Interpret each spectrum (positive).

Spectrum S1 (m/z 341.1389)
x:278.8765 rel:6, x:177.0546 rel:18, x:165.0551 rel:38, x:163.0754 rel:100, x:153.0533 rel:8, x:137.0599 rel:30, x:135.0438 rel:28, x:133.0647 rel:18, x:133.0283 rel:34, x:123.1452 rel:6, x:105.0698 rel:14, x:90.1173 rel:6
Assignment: The ion is C20H21O5+. Elutes at 0.6 min.

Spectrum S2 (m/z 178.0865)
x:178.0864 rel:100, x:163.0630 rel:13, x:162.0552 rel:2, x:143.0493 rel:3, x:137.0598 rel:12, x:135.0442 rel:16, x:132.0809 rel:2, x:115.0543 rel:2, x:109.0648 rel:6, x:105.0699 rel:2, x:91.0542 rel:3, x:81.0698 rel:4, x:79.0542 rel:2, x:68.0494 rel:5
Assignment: The ion is C10H12NO2+. Elutes at 1.4 min.

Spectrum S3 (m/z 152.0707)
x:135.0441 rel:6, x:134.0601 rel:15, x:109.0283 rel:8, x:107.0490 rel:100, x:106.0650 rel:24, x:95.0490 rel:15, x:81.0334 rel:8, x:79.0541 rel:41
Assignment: Peaks explained: 107.0490 C7H7O+, 106.0650 C7H8N+, 79.0541 C6H7+. The ion is C8H10NO2+. Class: Phenols. Elutes at 0.8 min.

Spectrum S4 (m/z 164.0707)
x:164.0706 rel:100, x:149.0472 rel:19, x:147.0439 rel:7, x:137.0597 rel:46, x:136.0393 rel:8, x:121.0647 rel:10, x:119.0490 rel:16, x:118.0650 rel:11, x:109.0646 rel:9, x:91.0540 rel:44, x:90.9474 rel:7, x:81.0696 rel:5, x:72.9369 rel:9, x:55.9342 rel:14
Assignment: The ion is C9H10NO2+. Elutes at 1.1 min.

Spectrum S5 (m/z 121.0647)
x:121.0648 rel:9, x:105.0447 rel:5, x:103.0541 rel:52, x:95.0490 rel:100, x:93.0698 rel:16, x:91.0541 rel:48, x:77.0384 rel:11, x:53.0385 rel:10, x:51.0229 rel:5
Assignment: The ion is C8H9O+. Elutes at 1.1 min.

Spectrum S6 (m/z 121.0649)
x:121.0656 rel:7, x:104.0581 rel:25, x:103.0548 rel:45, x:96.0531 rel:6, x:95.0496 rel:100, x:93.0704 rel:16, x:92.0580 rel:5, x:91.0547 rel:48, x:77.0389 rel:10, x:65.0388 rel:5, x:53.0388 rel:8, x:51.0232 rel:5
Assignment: Fragment formulas: 103.0548 C8H7+, 95.0496 C6H7O+, 93.0704 C7H9+, 91.0547 C7H7+. The ion is C8H9O+. Elutes at 2.0 min.

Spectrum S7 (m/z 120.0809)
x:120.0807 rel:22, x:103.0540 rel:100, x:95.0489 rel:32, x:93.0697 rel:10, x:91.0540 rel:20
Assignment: Fragment formulas: 103.0540 C8H7+, 93.0697 C7H9+, 91.0540 C7H7+. The ion is C8H10N+. Elutes at 2.0 min.

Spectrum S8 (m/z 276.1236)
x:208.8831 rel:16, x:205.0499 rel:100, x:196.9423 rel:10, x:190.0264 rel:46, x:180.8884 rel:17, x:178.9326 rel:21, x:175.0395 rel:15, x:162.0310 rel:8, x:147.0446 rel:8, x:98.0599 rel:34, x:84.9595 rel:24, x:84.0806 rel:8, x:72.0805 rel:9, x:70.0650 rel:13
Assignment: Fragment formulas: 205.0499 C11H9O4+, 175.0395 C10H7O3+, 98.0599 C5H8NO+. C15H18NO4+; most likely C15H17NO4 as [M+H]+. No structure assigned. Elutes at 0.7 min.
Possible structures for C15H17NO4 [M+H]+ (probability): COc1cc2c(cc1C=CC(=O)N1CCCC1)OCO2, p=0.49; COc1cc(C=CC(=O)N2CCCC2)cc2c1OCO2, p=0.05; not listed, p=0.46

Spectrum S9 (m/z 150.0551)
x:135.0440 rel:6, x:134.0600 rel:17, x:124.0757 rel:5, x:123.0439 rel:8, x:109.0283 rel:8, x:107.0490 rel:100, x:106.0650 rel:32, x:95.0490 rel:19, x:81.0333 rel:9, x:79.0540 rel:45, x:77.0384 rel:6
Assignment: Peaks explained: 107.0490 C7H7O+, 106.0650 C7H8N+, 95.0490 C6H7O+, 79.0540 C6H7+. The ion is C8H8NO2+. Elutes at 1.0 min.

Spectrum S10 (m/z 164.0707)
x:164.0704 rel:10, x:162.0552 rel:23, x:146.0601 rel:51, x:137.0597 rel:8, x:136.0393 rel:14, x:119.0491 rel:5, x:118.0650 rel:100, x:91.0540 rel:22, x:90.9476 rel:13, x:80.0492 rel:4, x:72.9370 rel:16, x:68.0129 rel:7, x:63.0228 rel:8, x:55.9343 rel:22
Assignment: Main product ions: 146.0601 C9H8NO+, 118.0650 C8H8N+, 91.0540 C7H7+. The ion is C9H10NO2+. Elutes at 2.1 min.
Possible structures for C9H9NO2 [M+H]+ (probability): 3,4-dihydroisoquinoline-6,7-diol, Oc1cc2c(cc1O)CCN=C2, p=0.15; 3,4-dihydroisoquinoline-7,8-diol, Oc1ccc2c(c1O)C=NCC2, p=0.07; not listed, p=0.78

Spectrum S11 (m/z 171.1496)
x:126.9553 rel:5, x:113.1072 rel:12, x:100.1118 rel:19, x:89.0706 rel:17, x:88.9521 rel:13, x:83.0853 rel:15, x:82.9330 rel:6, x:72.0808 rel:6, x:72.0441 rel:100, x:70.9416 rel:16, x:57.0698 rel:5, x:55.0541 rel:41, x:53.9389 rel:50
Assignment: Assigned ions: 100.1118 C6H14N+, 89.0706 C3H9N2O+, 72.0441 C3H6NO+, 55.0541 C4H7+. C9H19N2O+; most likely C9H18N2O as [M+H]+. No structure assigned. Elutes at 0.6 min.
Possible structures for C9H18N2O [M+H]+ (probability): 3-Cyclohexyl-1,1-dimethylurea, CN(C)C(=O)NC1CCCCC1, p=0.24; not listed, p=0.76

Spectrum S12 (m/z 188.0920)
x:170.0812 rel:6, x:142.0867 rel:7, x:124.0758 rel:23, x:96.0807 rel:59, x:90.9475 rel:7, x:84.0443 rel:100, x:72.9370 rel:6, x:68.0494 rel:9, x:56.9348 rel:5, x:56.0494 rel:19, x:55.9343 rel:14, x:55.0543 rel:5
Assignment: Fragments: 142.0867 C7H12NO2+, 124.0758 C7H10NO+, 96.0807 C6H10N+, 84.0443 C4H6NO+, 68.0494 C4H6N+, 56.0494 C3H6N+. The ion is C8H14NO4+. Class: Carboxylic acids and derivatives. Elutes at 1.3 min.

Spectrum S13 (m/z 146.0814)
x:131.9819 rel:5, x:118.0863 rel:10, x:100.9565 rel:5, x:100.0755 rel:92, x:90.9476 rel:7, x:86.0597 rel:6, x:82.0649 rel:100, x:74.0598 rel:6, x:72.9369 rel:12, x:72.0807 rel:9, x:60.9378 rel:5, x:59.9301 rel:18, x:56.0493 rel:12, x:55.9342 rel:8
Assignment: Main product ions: 118.0863 C5H12NO2+, 100.0755 C5H10NO+, 82.0649 C5H8N+, 56.0493 C3H6N+. C6H12NO3+; most likely C6H11NO3 as [M+H]+. No structure assigned. Class: Carboxylic acids and derivatives. Elutes at 1.8 min.
Possible structures for C6H11NO3 [M+H]+ (probability): CN1CC(O)CC1C(=O)O, p=0.36; O=C(O)C1CCC(O)CN1, p=0.07; (4-hydroxy-1-methylpyrrolidin-2-yl) formate, CN1CC(O)CC1OC=O, p=0.04; not listed, p=0.53

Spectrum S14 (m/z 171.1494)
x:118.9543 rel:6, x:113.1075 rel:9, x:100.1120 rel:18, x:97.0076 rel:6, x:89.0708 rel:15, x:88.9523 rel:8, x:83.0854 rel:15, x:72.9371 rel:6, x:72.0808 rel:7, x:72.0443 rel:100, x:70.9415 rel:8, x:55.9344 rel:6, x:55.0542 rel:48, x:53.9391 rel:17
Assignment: Fragments: 100.1120 C6H14N+, 89.0708 C3H9N2O+, 72.0443 C3H6NO+, 55.0542 C4H7+. C9H19N2O+; most likely C9H18N2O as [M+H]+. No structure assigned. Elutes at 1.1 min.
Possible structures for C9H18N2O [M+H]+ (probability): 3-Cyclohexyl-1,1-dimethylurea, CN(C)C(=O)NC1CCCCC1, p=0.36; not listed, p=0.64

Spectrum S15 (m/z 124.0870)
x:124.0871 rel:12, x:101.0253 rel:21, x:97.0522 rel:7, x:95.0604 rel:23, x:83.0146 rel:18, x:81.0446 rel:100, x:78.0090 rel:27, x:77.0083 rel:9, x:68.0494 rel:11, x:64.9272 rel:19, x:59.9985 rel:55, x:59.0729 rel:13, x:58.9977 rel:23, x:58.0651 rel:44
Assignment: Peaks explained: 95.0604 C5H7N2+, 81.0446 C4H5N2+, 68.0494 C4H6N+, 58.0651 C3H8N+. The ion is C6H10N3+. Elutes at 0.7 min.
Possible structures (probability): Histidinol, NC(CO)Cc1c[nH]cn1 as [M+H-H2O]+, p=0.26; Ampyzine, CN(C)c1cnccn1 as [M+H]+, p=0.04; not listed, p=0.70

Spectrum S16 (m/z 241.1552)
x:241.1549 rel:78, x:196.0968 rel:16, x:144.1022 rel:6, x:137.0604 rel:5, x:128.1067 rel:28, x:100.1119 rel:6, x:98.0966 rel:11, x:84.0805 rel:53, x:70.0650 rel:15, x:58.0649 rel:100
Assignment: The ion is C12H21N2O3+. Class: Carboxylic acids and derivatives. Elutes at 1.2 min.
Possible structures (probability): N,N-dimethyl-prolyl-proline, C[N+]1(C)CCCC1C(=O)N1CCCC1C(=O)O as [M]+, p=0.30; CN(C)CCC=CC(=O)N1CCCC1C(=O)O as [M+H]+ (in silico), p=0.03; not listed, p=0.67

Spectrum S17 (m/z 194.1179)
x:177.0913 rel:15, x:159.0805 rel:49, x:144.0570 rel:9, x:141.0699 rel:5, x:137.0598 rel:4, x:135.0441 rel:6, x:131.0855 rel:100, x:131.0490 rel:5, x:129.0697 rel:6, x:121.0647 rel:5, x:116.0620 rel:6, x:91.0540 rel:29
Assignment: Fragment formulas: 177.0913 C11H13O2+, 159.0805 C11H11O+, 135.0441 C8H7O2+, 131.0855 C10H11+, 129.0697 C10H9+, 91.0540 C7H7+. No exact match. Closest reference: Salsolinol, CC1NCCc2cc(O)c(O)cc21 ([M+H]+ 180.1019), shifted by +14.0157 (+CH2). Formula C11H15NO2, [M+H]+. Most simply one more CH2 (methylated form or homolog), position undetermined. The formula is firmer than the structure. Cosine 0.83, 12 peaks. Elutes at 1.4 min.

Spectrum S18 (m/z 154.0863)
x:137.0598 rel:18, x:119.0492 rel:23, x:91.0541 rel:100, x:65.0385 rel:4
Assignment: The precursor loses H3N (ammonia) to 137.0598. Diagnostic: 91.0541 benzyl/tropylium. C8H11NO2, seen as [M+H]+. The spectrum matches Dopamine, NCCc1ccc(O)c(O)c1 (MSI level 2). Compound class: Benzenoids / Phenols. Elutes at 1.0 min.

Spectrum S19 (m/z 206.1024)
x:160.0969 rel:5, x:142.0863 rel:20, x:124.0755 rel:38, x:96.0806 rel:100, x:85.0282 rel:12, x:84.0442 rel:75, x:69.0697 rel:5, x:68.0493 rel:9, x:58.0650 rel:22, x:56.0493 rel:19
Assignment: Assigned ions: 96.0806 C6H10N+, 84.0442 C4H6NO+. C8H16NO5+; most likely C8H15NO5 as [M+H]+. No structure assigned. Class: Carboxylic acids and derivatives. Elutes at 0.9 min.
Possible structures for C8H15NO5 [M+H]+ (probability): 2-(2-hydroxypropylamino)pentanedioic acid, CC(O)CNC(CCC(=O)O)C(=O)O, p=0.19; not listed, p=0.81

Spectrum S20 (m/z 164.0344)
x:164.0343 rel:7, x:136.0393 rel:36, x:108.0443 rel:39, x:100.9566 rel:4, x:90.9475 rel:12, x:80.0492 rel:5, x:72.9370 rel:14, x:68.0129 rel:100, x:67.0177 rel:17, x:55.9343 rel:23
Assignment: The ion is C8H6NO3+. Elutes at 1.7 min.

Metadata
Organism: Piper
Acquired on: Orbitrap ID-X
Preparation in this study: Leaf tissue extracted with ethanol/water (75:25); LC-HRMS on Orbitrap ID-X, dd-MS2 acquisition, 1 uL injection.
Sample metadata: method: LC-HRMS Orbitrap ID-X, dd-MS2, 1 uL injection; extract: ethanol/water 75:25; material: leaf
Project: Piper Plants LC-HRMS Screening
Tags: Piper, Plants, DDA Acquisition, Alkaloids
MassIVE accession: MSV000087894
